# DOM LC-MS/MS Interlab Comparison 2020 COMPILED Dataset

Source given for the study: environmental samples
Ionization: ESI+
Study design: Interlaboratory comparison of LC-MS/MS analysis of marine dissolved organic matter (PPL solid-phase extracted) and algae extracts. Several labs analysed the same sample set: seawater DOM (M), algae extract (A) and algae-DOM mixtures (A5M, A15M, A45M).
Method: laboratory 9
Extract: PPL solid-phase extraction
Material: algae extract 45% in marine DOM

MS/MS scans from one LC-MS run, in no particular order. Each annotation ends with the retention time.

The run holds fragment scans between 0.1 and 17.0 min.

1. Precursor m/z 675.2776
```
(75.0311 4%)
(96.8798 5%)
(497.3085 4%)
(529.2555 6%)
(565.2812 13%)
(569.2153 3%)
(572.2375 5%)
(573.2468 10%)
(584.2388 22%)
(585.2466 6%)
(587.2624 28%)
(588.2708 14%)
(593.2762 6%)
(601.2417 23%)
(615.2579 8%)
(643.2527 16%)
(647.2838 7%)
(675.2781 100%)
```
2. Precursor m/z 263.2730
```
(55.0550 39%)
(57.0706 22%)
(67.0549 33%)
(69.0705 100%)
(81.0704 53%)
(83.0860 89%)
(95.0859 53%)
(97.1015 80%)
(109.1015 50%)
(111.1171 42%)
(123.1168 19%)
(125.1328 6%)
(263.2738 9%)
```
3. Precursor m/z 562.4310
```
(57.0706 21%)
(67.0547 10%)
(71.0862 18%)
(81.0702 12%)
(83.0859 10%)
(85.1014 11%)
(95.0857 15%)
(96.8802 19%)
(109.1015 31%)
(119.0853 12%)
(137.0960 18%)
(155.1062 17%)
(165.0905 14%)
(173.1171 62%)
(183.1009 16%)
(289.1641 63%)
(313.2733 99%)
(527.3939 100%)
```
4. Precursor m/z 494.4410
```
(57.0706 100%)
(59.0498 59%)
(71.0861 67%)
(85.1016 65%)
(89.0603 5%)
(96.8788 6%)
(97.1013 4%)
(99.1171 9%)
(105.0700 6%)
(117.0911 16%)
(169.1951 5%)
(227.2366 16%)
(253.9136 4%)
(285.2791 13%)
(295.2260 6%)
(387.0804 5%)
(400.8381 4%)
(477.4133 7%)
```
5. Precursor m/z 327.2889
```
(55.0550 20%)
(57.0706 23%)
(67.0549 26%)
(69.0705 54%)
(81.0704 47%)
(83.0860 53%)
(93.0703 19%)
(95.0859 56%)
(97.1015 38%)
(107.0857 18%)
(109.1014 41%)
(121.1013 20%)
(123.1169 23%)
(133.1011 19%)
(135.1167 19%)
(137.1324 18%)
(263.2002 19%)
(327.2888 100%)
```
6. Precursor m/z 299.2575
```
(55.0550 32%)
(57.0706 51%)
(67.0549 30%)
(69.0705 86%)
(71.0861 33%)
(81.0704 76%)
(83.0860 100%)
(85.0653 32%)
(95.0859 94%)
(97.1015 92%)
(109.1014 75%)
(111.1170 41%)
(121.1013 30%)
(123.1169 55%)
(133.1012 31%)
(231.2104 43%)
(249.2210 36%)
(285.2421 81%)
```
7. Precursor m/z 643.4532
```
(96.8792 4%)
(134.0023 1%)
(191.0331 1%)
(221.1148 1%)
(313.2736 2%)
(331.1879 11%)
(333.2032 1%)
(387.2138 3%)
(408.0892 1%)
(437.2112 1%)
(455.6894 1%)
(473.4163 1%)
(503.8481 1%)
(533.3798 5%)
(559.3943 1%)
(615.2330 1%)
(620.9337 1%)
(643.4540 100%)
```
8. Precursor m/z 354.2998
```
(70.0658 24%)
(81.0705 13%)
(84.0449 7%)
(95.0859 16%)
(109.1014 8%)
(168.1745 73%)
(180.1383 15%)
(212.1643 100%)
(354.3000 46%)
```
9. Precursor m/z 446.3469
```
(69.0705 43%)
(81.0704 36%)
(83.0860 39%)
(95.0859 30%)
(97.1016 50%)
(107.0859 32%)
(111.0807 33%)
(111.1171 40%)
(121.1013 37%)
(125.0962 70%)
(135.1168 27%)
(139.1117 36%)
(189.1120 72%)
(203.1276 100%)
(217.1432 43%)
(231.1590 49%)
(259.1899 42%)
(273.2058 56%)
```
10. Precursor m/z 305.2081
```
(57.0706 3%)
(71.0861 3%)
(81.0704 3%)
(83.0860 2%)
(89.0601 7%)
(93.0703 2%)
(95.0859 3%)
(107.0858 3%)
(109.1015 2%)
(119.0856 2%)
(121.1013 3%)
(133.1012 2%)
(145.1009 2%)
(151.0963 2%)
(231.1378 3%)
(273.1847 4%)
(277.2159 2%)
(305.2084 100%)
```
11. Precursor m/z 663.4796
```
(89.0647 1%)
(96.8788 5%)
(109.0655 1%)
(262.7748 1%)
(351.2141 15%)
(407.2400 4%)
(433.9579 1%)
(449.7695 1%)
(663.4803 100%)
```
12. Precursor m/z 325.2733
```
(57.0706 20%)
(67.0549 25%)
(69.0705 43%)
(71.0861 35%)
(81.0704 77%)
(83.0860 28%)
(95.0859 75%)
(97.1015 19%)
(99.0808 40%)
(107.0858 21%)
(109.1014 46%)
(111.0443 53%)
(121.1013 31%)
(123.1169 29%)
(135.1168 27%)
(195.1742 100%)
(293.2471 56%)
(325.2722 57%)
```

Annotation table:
1 (675.2776): C37H40N4NaO7+; most likely C37H40N4O7 as [M+Na]+. No structure assigned. Retention 11.55 min.
Ranked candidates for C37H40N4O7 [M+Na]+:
  C=Cc1c(C)c2cc3nc(c4c5nc(cc6[nH]c(cc1[nH]2)c(C)c6CC)C(C)=C5C(=O)OC4(OC)C(=O)OC)C(CCC(=O)OC)C3C: 12%
  C=Cc1c(C)c2cc3nc(c(C(=O)C(=O)OC)c4nc(cc5[nH]c(cc1[nH]2)c(C)c5CC)C(C)=C4C(=O)OC)C(CCC(=O)OC)C3C (in silico): 4%
  other: 84%
2 (263.2730): Ion formula C19H35+; adduct and structure open. Retention 12.92 min.
3 (562.4310): C30H60NO8+; most likely C30H56O8 as [M+NH4]+. No structure assigned. Retention 11.44 min.
4 (494.4410): C27H60NO6+; most likely C27H56O6 as [M+NH4]+. No structure assigned. Retention 11.92 min.
Ranked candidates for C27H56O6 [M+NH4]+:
  CCCCCCCCCCCCOCC(C)OCC(C)OCC(C)OCC(C)OCC(C)O (in silico): 19%
  CCCCCCCCCCCCOC(C)COC(C)COC(C)COC(C)COC(C)CO: 12%
  other: 69%
5 (327.2889): Fragments: 95.0859 C7H11+, 69.0705 C5H9+. Ion formula C20H39O3+; adduct and structure open. Retention 10.77 min.
6 (299.2575): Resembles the [M+H]+ spectrum of Methyl 12-hydroxyoctadecanoate (CCCCCCC(O)CCCCCCCCCCC(=O)OC, m/z 315.2894); the precursor differs by -CH4. 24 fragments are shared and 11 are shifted. Ion C18H35O3+, neutral C18H34O3. The formula is firmer than the structure. Retention 10.69 min.
7 (643.4532): Ion formula C37H64NaO7+; adduct and structure open. Another ion of the same compound would help confirm this. Retention 11.83 min.
8 (354.2998): Main product ions: 212.1643 C12H22NO2+, 180.1383 C11H18NO+, 168.1745 C11H22N+, 95.0859 C7H11+, 81.0705 C6H9+, 70.0658 C4H8N+. Ion formula C21H40NO3+; adduct and structure open. Retention 12.06 min.
9 (446.3469): C24H48NO6+; most likely C24H44O6 as [M+NH4]+. No structure assigned. Retention 10.99 min.
Ranked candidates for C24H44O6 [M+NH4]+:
  O=C(O)CCCCCCCCCCCCCOC(=O)CCCCCCCCC(=O)O (in silico): 12%
  other: 88%
10 (305.2081): Ion formula C17H30NaO3+; adduct and structure open. Another ion of the same compound would help confirm this. Retention 10.23 min.
11 (663.4796): C37H68NaO8+; most likely C37H68O8 as [M+Na]+. No structure assigned. Retention 11.84 min.
12 (325.2733): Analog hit: FA 16:1 | [M+H]+ | delta +70.0419 | +C4H6O. (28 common, 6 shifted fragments) That gives C20H36O3 ([M+H]+). The scaffold is a hypothesis. Retention 11.00 min.
